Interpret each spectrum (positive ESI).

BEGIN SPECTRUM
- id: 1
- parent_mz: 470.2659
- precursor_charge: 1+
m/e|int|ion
97.0648|78|C6H9O+
202.0777|199|
257.1284|459|C15H17N2O2+
285.1234|329|C16H17N2O3+ (C10H19NO2 lost)
317.1496|524|C17H21N2O4+ (C9H15NO lost)
408.2170|492|C25H30NO4+ (CH6N2O lost)
421.2123|113|C25H29N2O4+ (CH7NO lost)
425.2436|117|C25H33N2O4+ (CH3NO lost)
453.2386|212|C26H33N2O5+ (NH3 lost)
470.2651|999|C26H36N3O5+ (precursor)
END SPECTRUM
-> Composition C26H36N3O5+; not identified further. (p = 0.92). Elutes at 8.3 min.

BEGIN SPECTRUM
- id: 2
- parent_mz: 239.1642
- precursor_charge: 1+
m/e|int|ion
95.0855|384|C7H11+ (C7H12O3 lost)
109.0648|453|C7H9O+ (C7H14O2 lost)
111.0440|375|
115.0389|531|
121.1011|400|
123.0804|984|
151.0754|426|C9H11O2+ (C5H12O lost)
161.1324|455|C12H17+ (C2H6O3 lost)
207.1379|999|C13H19O2+ (CH4O lost)
239.1641|607|C14H23O3+ (precursor)
END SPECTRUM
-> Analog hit: Methyl jasmonate | CCC=CCC1C(=O)CCC1CC(=O)OC | [M+H]+ | delta +14.0157 | +CH2. That gives C14H22O3 ([M+H]+). The formula is firmer than the structure. Elutes at 8.4 min.

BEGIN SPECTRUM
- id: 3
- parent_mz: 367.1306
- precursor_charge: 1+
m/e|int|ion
59.0492|222|C3H7O+
95.0491|39|
95.0855|46|C7H11+
107.0855|42|C8H11+
109.1012|46|C8H13+
121.1011|46|
123.0804|79|
137.0961|37|
202.0777|84|
251.0468|999|C12H12O4P+ (C6H12O2 lost)
END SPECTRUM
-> Ion C18H24O6P+, likely [M+H]+ of C18H23O6P; structure open. Likely class: Organic phosphoric acids and derivatives. (p = 0.92). Elutes at 8.4 min.

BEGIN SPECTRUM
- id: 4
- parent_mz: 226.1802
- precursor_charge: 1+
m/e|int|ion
81.0699|296|C6H9+ (C7H15NO2 lost)
83.0855|338|C6H11+ (C7H13NO2 lost)
95.0855|254|C7H11+ (C6H13NO2 lost)
97.1011|191|C7H13+ (C6H11NO2 lost)
107.0855|187|C8H11+ (C5H13NO2 lost)
163.1481|357|C12H19+ (CH5NO2 lost)
180.1746|680|C12H22N+ (CH2O2 lost)
198.1852|179|
202.0777|203|
226.1801|999|C13H24NO2+ (precursor)
END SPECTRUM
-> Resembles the [M+H-H2O]+ spectrum of FA 13:1;O2 (m/z 227.1642); the precursor differs by +HN -O. Ion formula C13H24NO2+. The formula is firmer than the structure. Elutes at 8.4 min.

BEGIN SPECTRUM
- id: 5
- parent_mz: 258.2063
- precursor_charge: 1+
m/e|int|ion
81.0699|91|C6H9+ (C8H19NO3 lost)
83.0855|83|C6H11+ (C8H17NO3 lost)
95.0855|79|C7H11+ (C7H17NO3 lost)
97.1011|72|C7H13+ (C7H15NO3 lost)
163.1481|241|C12H19+ (C2H9NO3 lost)
173.1325|85|C13H17+ (CH11NO3 lost)
180.1747|216|C12H22N+ (C2H6O3 lost)
181.1587|124|C12H21O+ (C2H7NO2 lost)
208.1695|98|C13H22NO+ (CH6O2 lost)
226.1801|999|C13H24NO2+ (CH4O lost)
END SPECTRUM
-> Ion C14H28NO3+, likely [M+H]+ of C14H27NO3; structure open. Likely class: Fatty Acyls. (p = 0.99). Elutes at 8.4 min.
Structure candidates for C14H27NO3 [M+H]+, most likely first: COC(=O)CCCCCCCCCCCC(N)=O (in silico), p=0.09; 14-amino-14-oxotetradecanoic acid, NC(=O)CCCCCCCCCCCCC(=O)O (in silico), p=0.03; not listed, p=0.88

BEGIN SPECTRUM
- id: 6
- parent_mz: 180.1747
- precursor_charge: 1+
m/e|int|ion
81.0699|81|C6H9+ (C6H13N lost)
93.0699|57|C7H9+ (C5H13N lost)
95.0855|82|C7H11+ (C5H11N lost)
96.0444|87|
107.0855|90|C8H11+ (C4H11N lost)
110.0964|43|C7H12N+ (C5H10 lost)
121.1012|103|
123.0804|51|
163.1482|61|C12H19+ (NH3 lost)
180.1747|999|C12H22N+ (precursor)
END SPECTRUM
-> Composition C12H22N+; not identified further. (p = 1.00) May be an in-source fragment of scan 4. Elutes at 8.5 min.

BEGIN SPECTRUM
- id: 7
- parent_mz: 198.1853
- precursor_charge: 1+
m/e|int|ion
69.0699|219|C5H9+ (C7H15NO lost)
81.0699|152|C6H9+ (C6H15NO lost)
83.0855|516|C6H11+ (C6H13NO lost)
95.0855|198|C7H11+ (C5H13NO lost)
97.0647|158|C6H9O+ (C6H15N lost)
97.1012|383|C7H13+ (C5H11NO lost)
114.0913|185|C6H12NO+ (C6H12 lost)
163.1482|531|C12H19+ (H2O + NH3 lost)
181.1587|396|C12H21O+ (NH3 lost)
198.1852|999|C12H24NO+ (precursor)
END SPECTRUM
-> Composition C12H24NO+; not identified further. (p = 1.00). Elutes at 8.5 min.

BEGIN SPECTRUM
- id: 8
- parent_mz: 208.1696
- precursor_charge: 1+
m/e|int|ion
81.0699|341|C6H9+ (C7H13NO lost)
93.0698|262|C7H9+ (C6H13NO lost)
95.0855|251|C7H11+ (C6H11NO lost)
107.0855|290|C8H11+ (C5H11NO lost)
110.0964|296|C7H12N+ (C6H10O lost)
121.1011|234|
124.1120|392|C8H14N+ (C5H8O lost)
138.1277|312|C9H16N+ (C4H6O lost)
180.1746|999|C12H22N+ (CO lost)
208.1695|250|C13H22NO+ (precursor)
END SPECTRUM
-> Composition C13H22NO+; not identified further. (p = 0.97). Elutes at 8.5 min.

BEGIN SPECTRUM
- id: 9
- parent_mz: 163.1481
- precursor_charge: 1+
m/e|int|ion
81.0699|219|C6H9+ (C6H10 lost)
93.0698|352|C7H9+ (C5H10 lost)
105.0334|540|
107.0855|717|C8H11+ (C4H8 lost)
121.1011|644|
135.0804|323|
135.1168|223|C10H15+ (C2H4 lost)
139.9821|330|
145.1012|414|
163.1481|999|C12H19+ (precursor)
END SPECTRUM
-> Composition C12H19+; not identified further. Possibly formed in the source. (p = 1.00). Elutes at 8.5 min.

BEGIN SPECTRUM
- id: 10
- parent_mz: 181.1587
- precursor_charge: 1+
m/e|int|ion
83.0491|167|C5H7O+ (C7H14 lost)
93.0699|207|C7H9+ (C5H12O lost)
95.0855|196|C7H11+ (C5H10O lost)
107.0855|289|C8H11+ (C4H10O lost)
121.1011|661|
123.0804|999|
135.1168|332|C10H15+ (C2H6O lost)
139.0753|196|
163.1117|324|
181.1587|199|C12H21O+ (precursor)
END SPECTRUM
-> Composition C12H21O+; not identified further. (p = 1.00). Elutes at 8.5 min.

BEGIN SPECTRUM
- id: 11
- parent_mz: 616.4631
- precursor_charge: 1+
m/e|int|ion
95.0855|63|C7H11+
97.0648|130|C6H9O+
99.0804|83|C6H11O+
115.0753|133|C6H11O2+
117.0910|999|C6H13O2+
123.0804|67|
175.1329|404|C9H19O3+
202.0777|170|
233.1747|149|C12H25O4+
391.2457|178|
END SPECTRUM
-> Composition C30H66NO11+; not identified further. (p = 0.99). Elutes at 8.5 min.

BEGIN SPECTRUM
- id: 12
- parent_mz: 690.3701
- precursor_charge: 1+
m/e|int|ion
95.0855|438|C7H11+
97.0648|667|C6H9O+
99.0440|434|C5H7O2+
119.0854|458|C9H11+
123.0804|418|
202.0777|999|
215.1794|754|C16H23+
229.1951|488|C17H25+
239.1794|455|C18H23+
257.1900|480|C18H25O+
END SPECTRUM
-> Composition C33H56NO14+; not identified further. (p = 0.99). Elutes at 8.5 min.

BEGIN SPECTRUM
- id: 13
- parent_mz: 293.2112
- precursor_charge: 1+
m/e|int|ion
81.0699|324|C6H9+
95.0491|367|C6H7O+ (C12H22O2 lost)
95.0855|368|C7H11+ (C11H18O3 lost)
107.0855|305|C8H11+ (C10H18O3 lost)
109.1011|430|C8H13+ (C10H16O3 lost)
123.0804|547|
163.1117|321|C11H15O+ (C7H14O2 lost)
202.0777|305|
275.2005|513|C18H27O2+ (H2O lost)
293.2111|999|C18H29O3+ (precursor)
END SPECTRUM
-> Composition C18H29O3+; not identified further. (p = 1.00). Elutes at 8.5 min.

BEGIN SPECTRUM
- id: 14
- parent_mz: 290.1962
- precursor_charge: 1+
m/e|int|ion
111.0440|210|C6H7O2+ (C8H21NO3 lost)
153.1274|145|C10H17O+ (C4H11NO4 lost)
163.1117|245|C11H15O+ (C3H13NO4 lost)
169.0859|107|
181.1223|390|C11H17O2+ (C3H11NO3 lost)
191.1066|452|C12H15O2+ (C2H13NO3 lost)
202.0777|84|
209.1171|334|C12H17O3+ (C2H11NO2 lost)
227.1277|999|C12H19O4+ (C2H9NO lost)
241.1434|450|
END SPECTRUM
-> Level 3: related to the [M+NH4]+ ion of 4-Oxododecanedioic acid, O=C(O)CCCCCCCC(=O)CCC(=O)O, with +C2H4 (+28.0313 Da). So [M+NH4]+ of C14H24O5. Treat the relationship as a lead only. Elutes at 8.5 min.

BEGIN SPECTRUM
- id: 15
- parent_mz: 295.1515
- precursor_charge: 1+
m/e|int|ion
95.0855|244|C7H11+
107.0855|180|C8H11+ (C6H13NaO5 lost)
109.1011|312|C8H13+ (C6H11NaO5 lost)
121.1012|193|
123.0804|334|
125.0961|170|C8H13O+ (C6H11NaO4 lost)
137.0961|304|
149.1325|221|C11H17+ (C3H7NaO5 lost)
277.1799|193|
295.1518|999|C14H24NaO5+ (precursor)
END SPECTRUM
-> Ion C14H24NaO5+, likely [M+Na]+ of C14H24O5; structure open. (p = 0.91). Elutes at 8.6 min.

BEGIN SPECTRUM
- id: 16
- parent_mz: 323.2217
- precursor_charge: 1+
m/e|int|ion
119.0855|230|C9H11+
123.0804|105|
133.1012|142|C10H13+ (C9H18O4 lost)
161.0961|160|C11H13O+ (C8H18O3 lost)
202.0777|131|
245.1900|170|C17H25O+ (C2H6O3 lost)
263.2006|97|C17H27O2+ (C2H4O2 lost)
273.1849|999|C18H25O2+ (CH6O2 lost)
291.1955|210|C18H27O3+ (CH4O lost)
305.2112|120|C19H29O3+ (H2O lost)
END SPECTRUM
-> Composition C19H31O4+; not identified further. (p = 1.00). Elutes at 8.6 min.

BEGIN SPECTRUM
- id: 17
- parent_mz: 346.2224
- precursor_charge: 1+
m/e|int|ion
97.0647|67|C6H9O+
202.0777|145|
205.1223|182|
219.1380|67|C14H19O2+ (C3H13NO4 lost)
223.1329|98|
237.1485|446|C14H21O3+ (C3H11NO3 lost)
247.1329|999|C15H19O3+ (C2H13NO3 lost)
265.1435|190|C15H21O4+ (C2H11NO2 lost)
279.1591|992|C16H23O4+ (CH9NO2 lost)
311.1854|75|C17H27O5+ (H2O + NH3 lost)
END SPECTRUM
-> Ion C17H32NO6+, likely [M+NH4]+ of C17H28O6; structure open. (p = 0.98). Elutes at 8.6 min.

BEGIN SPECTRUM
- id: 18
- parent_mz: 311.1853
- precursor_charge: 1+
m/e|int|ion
57.0699|103|C4H9+
153.0546|77|C8H9O3+ (C9H18O2 lost)
181.0495|51|C9H9O4+ (C8H18O lost)
202.0777|78|
209.1172|999|C12H17O3+ (C5H10O2 lost)
237.1121|853|C13H17O4+ (C4H10O lost)
247.1329|63|C15H19O3+ (C2H8O2 lost)
255.1227|159|C13H19O5+ (C4H8 lost)
293.1747|59|C17H25O4+ (H2O lost)
311.1851|67|C17H27O5+ (precursor)
END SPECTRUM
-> Composition C17H27O5+; not identified further. (p = 0.99). Elutes at 8.6 min.

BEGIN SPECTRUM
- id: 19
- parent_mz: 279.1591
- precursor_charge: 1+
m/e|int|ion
81.0699|255|C6H9+ (C10H14O4 lost)
95.0855|328|C7H11+ (C9H12O4 lost)
109.1011|344|C8H13+ (C8H10O4 lost)
121.1011|252|
123.0804|305|
177.1274|220|C12H17O+ (C4H6O3 lost)
202.0777|321|
219.0568|236|
247.1329|507|C15H19O3+ (CH4O lost)
279.1573|999|C16H23O4+ (precursor)
END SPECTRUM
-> Composition C16H23O4+; not identified further. (p = 1.00). Elutes at 8.6 min.
Structure candidates for C16H22O4 [M+H]+, most likely first: Dibutyl phthalate, CCCCOC(=O)c1ccccc1C(=O)OCCCC, p=0.12; not listed, p=0.88

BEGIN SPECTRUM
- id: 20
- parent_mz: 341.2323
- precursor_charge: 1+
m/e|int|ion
69.0699|489|C5H9+
95.0855|465|C7H11+
109.1011|709|C8H13+
137.0961|809|
155.1067|508|C9H15O2+ (C10H18O3 lost)
177.1274|610|C12H17O+ (C7H16O4 lost)
202.0777|757|
277.2162|590|C18H29O2+ (CH2O2 + H2O lost)
287.2007|999|C19H27O2+ (3 H2O lost)
305.2111|802|C19H29O3+ (2 H2O lost)
END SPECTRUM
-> Composition C19H33O5+; not identified further. (p = 0.92). Elutes at 8.6 min.

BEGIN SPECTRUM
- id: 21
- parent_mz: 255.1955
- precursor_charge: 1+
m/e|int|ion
95.0855|232|C7H11+ (C8H16O3 lost)
107.0855|256|C8H11+ (C7H16O3 lost)
109.1011|474|C8H13+ (C7H14O3 lost)
121.1011|298|
161.1325|236|C12H17+ (C3H10O3 lost)
177.1638|252|C13H21+ (C2H6O3 lost)
179.1430|308|C12H19O+ (C3H8O2 lost)
191.1794|684|C14H23+ (CH2O2 + H2O lost)
219.1743|430|C15H23O+ (2 H2O lost)
237.1849|999|C15H25O2+ (H2O lost)
END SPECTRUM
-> Composition C15H27O3+; not identified further. (p = 1.00). Elutes at 8.6 min.

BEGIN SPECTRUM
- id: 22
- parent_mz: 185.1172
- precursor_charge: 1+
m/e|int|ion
55.0542|569|C4H7+ (C6H10O3 lost)
67.0542|109|C5H7+ (C5H10O3 lost)
79.0543|132|C6H7+ (C4H10O3 lost)
81.0699|133|C6H9+ (C4H8O3 lost)
83.0855|428|C6H11+ (C4H6O3 lost)
93.0699|88|C7H9+ (C3H8O3 lost)
97.1012|999|C7H13+ (C3H4O3 lost)
107.0855|314|C8H11+ (C2H6O3 lost)
125.0961|618|C8H13O+ (C2H4O2 lost)
135.0804|89|C9H11O+ (CH6O2 lost)
END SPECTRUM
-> Level 3: related to the [M+H-H2O]+ ion of Azelaic acid, O=C(O)CCCCCCCC(=O)O, with +CH2 (+14.0157 Da). That gives C10H17O3+. Probably one more CH2 (methylated form or homolog); the site is not known. Treat the relationship as a lead only. Elutes at 8.6 min.

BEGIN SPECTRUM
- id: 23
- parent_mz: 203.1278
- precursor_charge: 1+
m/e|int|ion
55.0543|200|C4H7+ (C6H12O4 lost)
83.0855|229|C6H11+ (C4H8O4 lost)
97.1012|749|C7H13+ (C3H6O4 lost)
107.0854|235|C8H11+ (C2H8O4 lost)
125.0960|999|C8H13O+ (C2H6O3 lost)
135.0805|132|C9H11O+ (CH8O3 lost)
147.1167|144|
153.0909|175|C9H13O2+ (CH6O2 lost)
185.0961|115|
203.1278|414|C10H19O4+ (precursor)
END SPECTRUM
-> Composition C10H19O4+; not identified further. Possibly formed in the source. (p = 1.00). Elutes at 8.6 min.

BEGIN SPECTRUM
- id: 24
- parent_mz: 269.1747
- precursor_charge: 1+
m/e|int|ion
57.0699|542|C4H9+
107.0855|568|C8H11+ (C7H14O4 lost)
109.1011|999|C8H13+ (C7H12O4 lost)
121.1011|590|
123.1168|578|C9H15+ (C6H10O4 lost)
139.0753|546|C8H11O2+ (C7H14O2 lost)
153.0910|928|C9H13O2+ (C6H12O2 lost)
163.1481|578|C12H19+ (C3H6O4 lost)
209.1536|609|C13H21O2+ (C2H4O2 lost)
269.1747|870|C15H25O4+ (precursor)
END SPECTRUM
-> Ion C15H25O4+, likely [M+H]+ of C15H24O4; structure open. (p = 0.80). Elutes at 8.6 min.

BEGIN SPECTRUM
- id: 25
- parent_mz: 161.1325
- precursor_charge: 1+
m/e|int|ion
43.0178|106|
67.0542|53|C5H7+ (C7H10 lost)
81.0699|98|C6H9+ (C6H8 lost)
91.0542|149|C7H7+ (C5H10 lost)
93.0699|82|C7H9+ (C5H8 lost)
105.0698|321|C8H9+ (C4H8 lost)
119.0855|495|C9H11+ (C3H6 lost)
133.1012|409|C10H13+ (C2H4 lost)
143.0855|44|
161.1325|999|C12H17+ (precursor)
END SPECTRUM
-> Composition C12H17+; not identified further. (p = 0.99). Elutes at 8.7 min.

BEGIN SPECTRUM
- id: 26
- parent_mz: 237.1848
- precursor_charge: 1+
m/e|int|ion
95.0855|413|C7H11+ (C8H14O2 lost)
107.0855|411|C8H11+ (C7H14O2 lost)
109.1011|512|C8H13+ (C7H12O2 lost)
121.1011|545|
137.0961|579|
159.1168|435|C12H15+ (C3H10O2 lost)
177.1274|571|C12H17O+ (C3H8O lost)
179.1066|611|C11H15O2+ (C4H10 lost)
219.1743|467|C15H23O+ (H2O lost)
237.1849|999|C15H25O2+ (precursor)
END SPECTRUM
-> Composition C15H25O2+; not identified further. (p = 1.00). Elutes at 8.7 min.

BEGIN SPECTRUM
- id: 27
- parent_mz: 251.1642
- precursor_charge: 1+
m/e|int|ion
81.0699|251|C6H9+ (C9H14O3 lost)
83.0491|382|C5H7O+ (C10H16O2 lost)
93.0699|232|C7H9+ (C8H14O3 lost)
95.0855|402|C7H11+ (C8H12O3 lost)
107.0855|221|C8H11+ (C7H12O3 lost)
111.0440|999|C6H7O2+ (C9H16O lost)
121.1011|290|
151.0753|240|C9H11O2+ (C6H12O lost)
195.1743|399|C13H23O+ (C2O2 lost)
251.1641|405|C15H23O3+ (precursor)
END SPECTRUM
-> Composition C15H23O3+; not identified further. (p = 1.00). Elutes at 8.7 min.

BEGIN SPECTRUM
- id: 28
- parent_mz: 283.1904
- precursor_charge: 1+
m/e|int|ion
81.0699|389|C6H9+
95.0855|521|C7H11+ (C9H16O4 lost)
109.1012|339|C8H13+ (C8H14O4 lost)
111.0440|999|C6H7O2+ (C10H20O2 lost)
121.1011|334|
195.1743|952|C13H23O+ (C3H4O3 lost)
202.0777|330|
223.1692|492|C14H23O2+ (C2H4O2 lost)
251.1642|810|C15H23O3+ (CH4O lost)
269.1748|928|C15H25O4+ (CH2 lost)
END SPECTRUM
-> Ion C16H27O4+, likely [M+H]+ of C16H26O4; structure open. (p = 0.87). Elutes at 8.7 min.

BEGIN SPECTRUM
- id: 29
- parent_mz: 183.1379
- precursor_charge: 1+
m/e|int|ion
43.0178|366|C2H3O+ (C9H16O lost)
55.0542|293|C4H7+ (C7H12O2 lost)
71.0491|227|C4H7O+ (C7H12O lost)
81.0699|895|C6H9+ (C5H10O2 lost)
83.0855|302|C6H11+ (C5H8O2 lost)
95.0855|999|C7H11+ (C4H8O2 lost)
97.1011|244|C7H13+ (C4H6O2 lost)
107.0855|245|C8H11+ (C3H8O2 lost)
123.0804|202|
137.1325|342|C10H17+ (CH2O2 lost)
END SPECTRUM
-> Composition C11H19O2+; not identified further. (p = 1.00). Elutes at 8.8 min.

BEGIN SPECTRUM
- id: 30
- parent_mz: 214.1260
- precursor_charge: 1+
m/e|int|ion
57.0699|245|C4H9+ from *CCCC
71.0855|247|C5H11+ from *CCCCC
102.0008|999|C3H4NOS+ (C8H16 lost)
202.0777|127|
214.1261|593|C11H20NOS+ (precursor)
END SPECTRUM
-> Octhilinone, CCCCCCCCn1sccc1=O; C11H19NOS, [M+H]+. No standard was run. (p = 0.96). Elutes at 8.8 min.
Structure candidates for C11H19NOS [M+H]+, most likely first: Octhilinone, CCCCCCCCn1sccc1=O, p=0.96; not listed, p=0.04

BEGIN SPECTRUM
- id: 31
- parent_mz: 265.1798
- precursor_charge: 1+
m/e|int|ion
95.0855|226|C7H11+ (C9H14O3 lost)
109.1011|213|C8H13+ (C8H12O3 lost)
123.0804|173|
145.1012|225|C11H13+ (C5H12O3 lost)
159.1168|263|C12H15+ (C4H10O3 lost)
191.1066|173|C12H15O2+ (C4H10O lost)
201.1638|249|C15H21+ (CH2O2 + H2O lost)
205.1223|191|C13H17O2+ (C3H8O lost)
247.1692|999|C16H23O2+ (H2O lost)
265.1797|988|C16H25O3+ (precursor)
END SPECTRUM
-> Composition C16H25O3+; not identified further. (p = 1.00). Elutes at 8.8 min.

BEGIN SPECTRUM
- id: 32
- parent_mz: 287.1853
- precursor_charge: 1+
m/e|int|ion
81.0699|109|C6H9+
113.0597|109|C6H9O2+ (C9H18O3 lost)
125.0597|121|C7H9O2+ (C8H18O3 lost)
153.1274|592|C10H17O+ (C5H10O4 lost)
177.1274|199|C12H17O+ (C3H10O4 lost)
187.1118|137|C13H15O+ (C2H12O4 lost)
202.0777|210|
205.1223|393|C13H17O2+ (C2H10O3 lost)
223.1329|450|C13H19O3+ (C2H8O2 lost)
241.1434|999|C13H21O4+ (C2H6O lost)
END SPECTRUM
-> Ion C15H27O5+, likely [M+H]+ of C15H26O5; structure open. (p = 0.99). Elutes at 8.8 min.

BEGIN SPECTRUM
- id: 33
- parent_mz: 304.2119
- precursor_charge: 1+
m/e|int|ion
95.0855|117|C7H11+
101.0597|134|C5H9O2+
113.0597|174|C6H9O2+ (C9H21NO3 lost)
115.0389|195|C5H7O3+ (C10H23NO2 lost)
153.1274|238|C10H17O+ (C5H13NO4 lost)
202.0777|135|
205.1223|239|C13H17O2+ (C2H13NO3 lost)
223.1329|377|C13H19O3+ (C2H11NO2 lost)
241.1435|999|C13H21O4+ (C2H9NO lost)
255.1591|346|C14H23O4+ (CH7NO lost)
END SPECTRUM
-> Ion C15H30NO5+, likely [M+NH4]+ of C15H26O5; structure open. (p = 0.94). Elutes at 8.9 min.

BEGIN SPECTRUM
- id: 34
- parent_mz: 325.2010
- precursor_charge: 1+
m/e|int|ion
81.0699|703|C6H9+
93.0699|516|C7H9+
95.0855|887|C7H11+
97.0648|527|C6H9O+
107.0855|559|C8H11+
109.1012|675|C8H13+
121.1011|841|
123.0804|999|
125.0961|857|C8H13O+
307.2270|668|
END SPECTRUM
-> Tentative composition C18H29O5+. (p = 0.76). Elutes at 8.9 min.

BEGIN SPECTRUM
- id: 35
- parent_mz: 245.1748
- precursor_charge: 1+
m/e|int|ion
69.0699|183|C5H9+ (C8H16O4 lost)
81.0699|180|C6H9+ (C7H16O4 lost)
83.0855|294|C6H11+ (C7H14O4 lost)
93.0698|187|C7H9+ (C6H16O4 lost)
97.0648|159|C6H9O+ (C7H16O3 lost)
149.1325|999|C11H17+ (C2H8O4 lost)
159.1168|177|C12H15+ (CH10O4 lost)
167.1430|574|C11H19O+ (C2H6O3 lost)
202.0777|369|
245.1747|640|C13H25O4+ (precursor)
END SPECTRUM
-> Ion C13H25O4+, likely [M+H]+ of C13H24O4; structure open. (p = 0.98). Elutes at 8.9 min.
Structure candidates for C13H24O4 [M+H]+, most likely first: 12-methoxy-12-oxododecanoic acid, COC(=O)CCCCCCCCCCC(=O)O, p=0.08; Brassylic acid, O=C(O)CCCCCCCCCCCC(=O)O, p=0.03; not listed, p=0.89

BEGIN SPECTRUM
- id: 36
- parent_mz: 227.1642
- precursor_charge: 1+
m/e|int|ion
69.0699|492|C5H9+ (C8H14O3 lost)
81.0699|465|C6H9+ (C7H14O3 lost)
83.0855|659|C6H11+ (C7H12O3 lost)
93.0699|444|C7H9+ (C6H14O3 lost)
95.0855|276|C7H11+ (C6H12O3 lost)
97.0648|302|C6H9O+ (C7H14O2 lost)
107.0855|377|C8H11+ (C5H12O3 lost)
121.1011|313|
149.1325|999|C11H17+ (C2H6O3 lost)
167.1430|297|C11H19O+ (C2H4O2 lost)
END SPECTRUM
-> Ion C13H23O3+, likely [M+H]+ of C13H22O3; structure open. (p = 0.75). Elutes at 8.9 min.

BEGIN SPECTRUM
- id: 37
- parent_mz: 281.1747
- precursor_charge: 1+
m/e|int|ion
57.0699|121|C4H9+
123.0804|23|
165.0910|118|C10H13O2+ (C6H12O2 lost)
165.1274|46|C11H17O+ (C5H8O3 lost)
193.0861|26|
202.0777|93|
207.1380|414|C13H19O2+ (C3H6O2 lost)
249.1485|999|C15H21O3+ (CH4O lost)
263.2007|23|
281.1747|154|C16H25O4+ (precursor)
END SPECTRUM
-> Composition C16H25O4+; not identified further. (p = 1.00). Elutes at 8.9 min.

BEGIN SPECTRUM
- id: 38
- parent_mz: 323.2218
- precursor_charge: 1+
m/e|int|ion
81.0699|662|C6H9+
95.0855|863|C7H11+
109.0647|685|C7H9O+
113.0960|999|C7H13O+
123.0804|483|
137.0960|482|
202.0777|651|
273.1848|657|C18H25O2+ (CH6O2 lost)
305.2112|514|C19H29O3+ (H2O lost)
323.2209|707|C19H31O4+ (precursor)
END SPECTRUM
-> Composition C19H31O4+; not identified further. (p = 1.00). Elutes at 8.9 min.

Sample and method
MS platform: Orbitrap Exploris 120
Preparation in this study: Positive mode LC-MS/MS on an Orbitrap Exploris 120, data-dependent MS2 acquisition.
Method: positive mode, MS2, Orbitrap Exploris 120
Material: algal extract mixed with marine dissolved organic matter
Dataset: DOM Interlab LCMS Study - Lab 19
